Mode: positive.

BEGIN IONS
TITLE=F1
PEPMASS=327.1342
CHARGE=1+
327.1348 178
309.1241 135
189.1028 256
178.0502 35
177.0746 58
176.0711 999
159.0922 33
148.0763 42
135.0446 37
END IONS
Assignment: Ion C18H19N2O4+, likely [M+H]+ of C18H18N2O4; structure open. (p = 0.76). Elutes at 598 s.
Peak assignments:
m/z 148.0763 C9H10NO+
m/z 176.0711 C10H10NO2+
m/z 189.1028 C11H13N2O+
m/z 309.1241 C18H17N2O3+ loss of H2O
m/z 327.1348 C18H19N2O4+ precursor

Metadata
Source given for the study: environmental samples
Method: hydroxyl derivatization
Project: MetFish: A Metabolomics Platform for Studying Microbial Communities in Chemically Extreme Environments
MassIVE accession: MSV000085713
